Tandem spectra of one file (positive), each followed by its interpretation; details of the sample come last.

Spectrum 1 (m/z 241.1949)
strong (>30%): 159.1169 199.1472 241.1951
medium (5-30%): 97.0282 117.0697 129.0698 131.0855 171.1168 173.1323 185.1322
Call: The ion is C18H25+. Estimated probability 0.99. RT = 387 s.
Peaks:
  117.0697: C9H9+ loss of C9H16
  129.0698: C10H9+ loss of C8H16
  131.0855: C10H11+ loss of C8H14
  159.1169: C12H15+ loss of C6H10
  171.1168: C13H15+ loss of C5H10
  173.1323: C13H17+ loss of C5H8
  185.1322: C14H17+ loss of C4H8
  199.1472: C15H19+ loss of C3H6
  241.1951: C18H25+ precursor

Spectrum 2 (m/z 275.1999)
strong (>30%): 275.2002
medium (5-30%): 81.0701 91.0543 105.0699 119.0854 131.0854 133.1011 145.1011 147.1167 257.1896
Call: The ion is C18H27O2+. Likely class: Fatty Acyls. Estimated probability 1.00. RT = 352 s.
Peaks:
  81.0701: C6H9+ loss of C12H18O2
  91.0543: C7H7+ loss of C11H20O2
  105.0699: C8H9+ loss of C10H18O2
  119.0854: C9H11+ loss of C9H16O2
  131.0854: C10H11+ loss of C8H16O2
  133.1011: C10H13+ loss of C8H14O2
  145.1011: C11H13+ loss of C7H14O2
  147.1167: C11H15+ loss of C7H12O2
  257.1896: C18H25O+ loss of H2O
  275.2002: C18H27O2+ precursor

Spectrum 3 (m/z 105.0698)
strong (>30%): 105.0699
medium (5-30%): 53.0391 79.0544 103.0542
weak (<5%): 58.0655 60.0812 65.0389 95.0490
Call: The ion is C8H9+. Estimated probability 1.00. RT = 391 s.
Peaks:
  53.0391: C4H5+ loss of C4H4
  65.0389: C5H5+ loss of C3H4
  79.0544: C6H7+ loss of C2H2
  105.0699: C8H9+ precursor

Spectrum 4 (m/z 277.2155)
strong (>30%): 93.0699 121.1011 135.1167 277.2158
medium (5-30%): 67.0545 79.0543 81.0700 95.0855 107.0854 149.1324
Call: The ion is C18H29O2+. Estimated probability 1.00. RT = 342 s.
Peaks:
  67.0545: C5H7+
  79.0543: C6H7+ loss of C12H22O2
  81.0700: C6H9+ loss of C12H20O2
  93.0699: C7H9+ loss of C11H20O2
  95.0855: C7H11+ loss of C11H18O2
  107.0854: C8H11+ loss of C10H18O2
  121.1011: C9H13+ loss of C9H16O2
  135.1167: C10H15+ loss of C8H14O2
  149.1324: C11H17+ loss of C7H12O2
  277.2158: C18H29O2+ precursor

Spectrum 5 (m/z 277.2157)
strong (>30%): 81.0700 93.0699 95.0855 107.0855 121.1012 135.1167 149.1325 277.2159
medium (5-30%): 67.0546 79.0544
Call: The ion is C18H29O2+. Estimated probability 1.00. RT = 385 s.
Peaks:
  67.0546: C5H7+
  79.0544: C6H7+ loss of C12H22O2
  81.0700: C6H9+ loss of C12H20O2
  93.0699: C7H9+ loss of C11H20O2
  95.0855: C7H11+ loss of C11H18O2
  107.0855: C8H11+ loss of C10H18O2
  121.1012: C9H13+ loss of C9H16O2
  135.1167: C10H15+ loss of C8H14O2
  149.1325: C11H17+ loss of C7H12O2
  277.2159: C18H29O2+ precursor

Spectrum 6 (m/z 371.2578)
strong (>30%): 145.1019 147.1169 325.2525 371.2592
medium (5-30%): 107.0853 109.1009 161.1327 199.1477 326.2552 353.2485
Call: The ion is C24H35O3+. Estimated probability 1.00. RT = 394 s.
Peaks:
  107.0853: C8H11+
  109.1009: C8H13+
  145.1019: C11H13+
  147.1169: C11H15+
  161.1327: C12H17+
  199.1477: C15H19+ loss of C9H16O3
  325.2525: C23H33O+ loss of CH2O2
  353.2485: C24H33O2+ loss of H2O
  371.2592: C24H35O3+ precursor

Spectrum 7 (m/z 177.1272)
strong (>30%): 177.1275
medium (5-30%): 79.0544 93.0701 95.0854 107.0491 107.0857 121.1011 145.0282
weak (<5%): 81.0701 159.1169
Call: The ion is C12H17O+. Estimated probability 1.00. RT = 372 s.
Peaks:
  79.0544: C6H7+ loss of C6H10O
  81.0701: C6H9+ loss of C6H8O
  93.0701: C7H9+ loss of C5H8O
  95.0854: C7H11+ loss of C5H6O
  107.0491: C7H7O+ loss of C5H10
  107.0857: C8H11+ loss of C4H6O
  121.1011: C9H13+ loss of C3H4O
  159.1169: C12H15+ loss of H2O
  177.1275: C12H17O+ precursor

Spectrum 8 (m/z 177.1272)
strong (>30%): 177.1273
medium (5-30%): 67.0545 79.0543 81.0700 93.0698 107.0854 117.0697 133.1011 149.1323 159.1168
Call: The ion is C12H17O+. Estimated probability 1.00. RT = 338 s.
Peaks:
  67.0545: C5H7+ loss of C7H10O
  79.0543: C6H7+ loss of C6H10O
  81.0700: C6H9+ loss of C6H8O
  93.0698: C7H9+ loss of C5H8O
  107.0854: C8H11+ loss of C4H6O
  117.0697: C9H9+ loss of C3H8O
  133.1011: C10H13+ loss of C2H4O
  149.1323: C11H17+ loss of CO
  159.1168: C12H15+ loss of H2O
  177.1273: C12H17O+ precursor

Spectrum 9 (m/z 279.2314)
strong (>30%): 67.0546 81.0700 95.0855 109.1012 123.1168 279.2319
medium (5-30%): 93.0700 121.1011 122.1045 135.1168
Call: The ion is C18H31O2+. Likely class: Fatty Acyls. Estimated probability 1.00. RT = 373 s.
Peaks:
  67.0546: C5H7+
  81.0700: C6H9+ loss of C12H22O2
  93.0700: C7H9+ loss of C11H22O2
  95.0855: C7H11+ loss of C11H20O2
  109.1012: C8H13+ loss of C10H18O2
  121.1011: C9H13+ loss of C9H18O2
  123.1168: C9H15+ loss of C9H16O2
  135.1168: C10H15+ loss of C8H16O2
  279.2319: C18H31O2+ precursor

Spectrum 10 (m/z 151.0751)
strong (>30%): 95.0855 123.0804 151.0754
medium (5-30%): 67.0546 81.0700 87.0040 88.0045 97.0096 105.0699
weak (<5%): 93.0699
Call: The ion is C9H11O2+. Possibly formed in the source. Estimated probability 1.00. RT = 410 s.
Peaks:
  67.0546: C5H7+ loss of C4H4O2
  81.0700: C6H9+ loss of C3H2O2
  93.0699: C7H9+ loss of C2H2O2
  95.0855: C7H11+ loss of C2O2
  105.0699: C8H9+ loss of CH2O2
  123.0804: C8H11O+ loss of CO
  151.0754: C9H11O2+ precursor

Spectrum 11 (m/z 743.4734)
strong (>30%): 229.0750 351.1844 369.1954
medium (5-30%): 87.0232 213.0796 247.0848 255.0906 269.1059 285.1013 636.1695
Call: No confident match or formula. RT = 345 s

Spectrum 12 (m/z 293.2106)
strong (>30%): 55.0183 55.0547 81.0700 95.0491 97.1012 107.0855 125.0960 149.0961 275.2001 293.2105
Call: The ion is C18H29O3+. Likely class: Fatty Acyls. Estimated probability 1.00. RT = 374 s.
Peaks:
  55.0183: C3H3O+
  55.0547: C4H7+
  81.0700: C6H9+
  95.0491: C6H7O+ loss of C12H22O2
  97.1012: C7H13+ loss of C11H16O3
  107.0855: C8H11+ loss of C10H18O3
  125.0960: C8H13O+ loss of C10H16O2
  149.0961: C10H13O+ loss of C8H16O2
  275.2001: C18H27O2+ loss of H2O
  293.2105: C18H29O3+ precursor

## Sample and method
Species: Homo sapiens
Instrument: Q Exactive
Preparation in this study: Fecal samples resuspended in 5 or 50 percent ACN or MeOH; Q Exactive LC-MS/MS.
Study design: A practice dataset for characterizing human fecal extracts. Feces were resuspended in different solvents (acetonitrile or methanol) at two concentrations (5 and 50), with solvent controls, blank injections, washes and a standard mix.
Material: feces
Extract: 5% methanol
Dataset: Fecal characterization test dataset
